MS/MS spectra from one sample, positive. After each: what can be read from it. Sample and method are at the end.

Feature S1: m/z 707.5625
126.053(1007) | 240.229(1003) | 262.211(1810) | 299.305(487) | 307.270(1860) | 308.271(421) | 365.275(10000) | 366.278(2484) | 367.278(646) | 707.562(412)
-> Ion formula C38H76N4NaO6+; adduct and structure open. Likely class: Carboxylic acids and derivatives. Confidence 0.98. Eluted at 6.5 min.
Peaks: 299.305 C18H39N2O+ | 707.562 precursor

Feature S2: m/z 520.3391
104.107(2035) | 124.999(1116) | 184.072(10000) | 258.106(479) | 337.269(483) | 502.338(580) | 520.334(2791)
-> Lipid: LPC 18:2 (C26H50NO7P, [M+H]+). Eluted at 7.8 min.
Peaks: 104.107 C5H14NO+ | 124.999 C2H6O4P+ | 184.072 C5H15NO4P+ | 520.334 precursor

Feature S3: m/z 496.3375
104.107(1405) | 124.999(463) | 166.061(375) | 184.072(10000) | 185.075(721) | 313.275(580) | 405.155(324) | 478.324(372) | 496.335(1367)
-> LPC 16:0, C24H50NO7P, [M+H]+; lysophosphatidylcholine by its class-specific fragments. The spectrum gives chain length, not branching or attachment site. Eluted at 8.0 min.
Peaks: 104.107 C5H14NO+ | 124.999 C2H6O4P+ | 184.072 C5H15NO4P+ | 313.275 C19H37O3+ loss of C5H14NO4P | 496.335 precursor

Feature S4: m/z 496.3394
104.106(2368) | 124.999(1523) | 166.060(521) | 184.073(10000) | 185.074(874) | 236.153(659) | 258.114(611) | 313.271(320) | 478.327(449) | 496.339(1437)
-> Lipid: LPC 16:0 (C24H50NO7P, [M+H]+). The spectrum gives chain length, not branching or attachment site. Eluted at 8.1 min.
Peaks: 104.106 C5H14NO+ | 124.999 C2H6O4P+ | 184.073 C5H15NO4P+ | 478.327 C24H49NO6P+ loss of H2O | 496.339 precursor

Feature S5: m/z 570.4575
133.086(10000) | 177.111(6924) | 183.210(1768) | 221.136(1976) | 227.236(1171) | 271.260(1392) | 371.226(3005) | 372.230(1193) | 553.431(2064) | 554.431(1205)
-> Likely formula C29H60O9 ([M+NH4]+, ion C29H64NO9+). Likely class: Organooxygen compounds. Confidence 1.00. Eluted at 9.4 min.
Ranked candidates for C29H60O9 [M+NH4]+: CCCCCCCCCCCCCOCCOCCOCCOCCOCCOCCOCCOCCO: 0.28 | CC(C)CCCCCCCCCCOCCOCCOCCOCCOCCOCCOCCOCCO: 0.10 | not listed: 0.62
Peaks: 133.086 C6H13O3+ | 183.210 C13H27+ | 221.136 C10H21O5+ | 227.236 C15H31O+ | 271.260 C17H35O2+ | 371.226 C16H35O9+ loss of C13H29N | 553.431 C29H61O9+ loss of NH3 | 554.431 C28H60NO9+ loss of CH4

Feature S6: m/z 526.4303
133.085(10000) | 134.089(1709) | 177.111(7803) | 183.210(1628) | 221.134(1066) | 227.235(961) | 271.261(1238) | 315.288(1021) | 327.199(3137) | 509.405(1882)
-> Likely formula C27H56O8 ([M+NH4]+, ion C27H60NO8+). Likely class: Organooxygen compounds. Confidence 0.99. Eluted at 9.4 min.
Ranked candidates for C27H56O8 [M+NH4]+: CCCCCCCCCCCCCOCCOCCOCCOCCOCCOCCOCCO: 0.23 | CC(C)CCCCCCCCCCOCCOCCOCCOCCOCCOCCOCCO: 0.15 | not listed: 0.62
Peaks: 183.210 C13H27+ | 227.235 C15H31O+ | 271.261 C17H35O2+ | 327.199 C14H31O8+ loss of C13H29N | 509.405 C27H57O8+ loss of NH3

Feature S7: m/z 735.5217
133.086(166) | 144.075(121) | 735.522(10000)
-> Likely formula C37H76O12 ([M+Na]+, ion C37H76NaO12+). Likely class: Organooxygen compounds. Another ion of the same compound would help confirm this. Confidence 0.91. Eluted at 10.1 min.
Peaks: 133.086 C6H13O3+ | 735.522 precursor

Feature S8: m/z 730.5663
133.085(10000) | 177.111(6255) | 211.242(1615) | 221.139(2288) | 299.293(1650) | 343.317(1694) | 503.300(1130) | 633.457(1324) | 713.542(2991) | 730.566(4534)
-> Likely formula C37H76O12 ([M+NH4]+, ion C37H80NO12+). Likely class: Organooxygen compounds. Confidence 0.97. Eluted at 10.1 min.
Ranked candidates for C37H76O12 [M+NH4]+: CCCCCCCCCCCCCCCOCCOCCOCCOCCOCCOCCOCCOCCOCCOCCOCCO: 0.44 | not listed: 0.56
Peaks: 133.085 C6H13O3+ | 211.242 C15H31+ | 221.139 C10H21O5+ | 299.293 C19H39O2+ | 343.317 C21H43O3+ | 503.300 C22H47O12+ | 713.542 C37H77O12+ loss of NH3 | 730.566 precursor

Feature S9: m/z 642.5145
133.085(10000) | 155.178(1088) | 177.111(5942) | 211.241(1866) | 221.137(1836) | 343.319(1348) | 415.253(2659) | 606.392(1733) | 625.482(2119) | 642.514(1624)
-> Likely formula C33H68O10 ([M+NH4]+, ion C33H72NO10+). Likely class: Organooxygen compounds. Confidence 0.98. Eluted at 10.2 min.
Ranked candidates for C33H68O10 [M+NH4]+: CCCCCCCCCCCCCCCOCCOCCOCCOCCOCCOCCOCCOCCOCCO: 0.45 | not listed: 0.55
Peaks: 133.085 C6H13O3+ | 155.178 C11H23+ | 211.241 C15H31+ | 221.137 C10H21O5+ | 343.319 C21H43O3+ | 415.253 C18H39O10+ | 625.482 C33H69O10+ loss of NH3 | 642.514 precursor

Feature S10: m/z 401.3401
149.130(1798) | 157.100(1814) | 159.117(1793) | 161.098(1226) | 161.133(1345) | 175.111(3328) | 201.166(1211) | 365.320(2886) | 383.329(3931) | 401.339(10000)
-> Ion formula C27H45O2+; adduct and structure open. Likely class: Steroids and steroid derivatives. Confidence 0.99. Eluted at 11.0 min.
Ranked candidates for C27H44O2 [M+H]+: 7-Oxocholesterol, CC(C)CCCC(C)C1CCC2C3C(=O)C=C4CC(O)CCC4(C)C3CCC12C: 0.26 | alfacalcidol, C=C1C(=CC=C2CCCC3(C)C2CCC3C(C)CCCC(C)C)CC(O)CC1O: 0.08 | cholesta-5,7-dien-3beta,24S-diol, CC(C)C(O)CCC(C)C1CCC2C3=CC=C4CC(O)CCC4(C)C3CCC21C: 0.04 | not listed: 0.62
Peaks: 157.100 C12H13+ | 159.117 C12H15+ | 161.133 C12H17+ | 175.111 C12H15O+ | 201.166 C15H21+ | 365.320 C27H41+ loss of 2 H2O | 383.329 C27H43O+ loss of H2O | 401.339 precursor

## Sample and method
Organism listed for the study: Homo sapiens
Acquired on: maXis
Run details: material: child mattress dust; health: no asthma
Title: Mattress Dust
Keywords: asthma
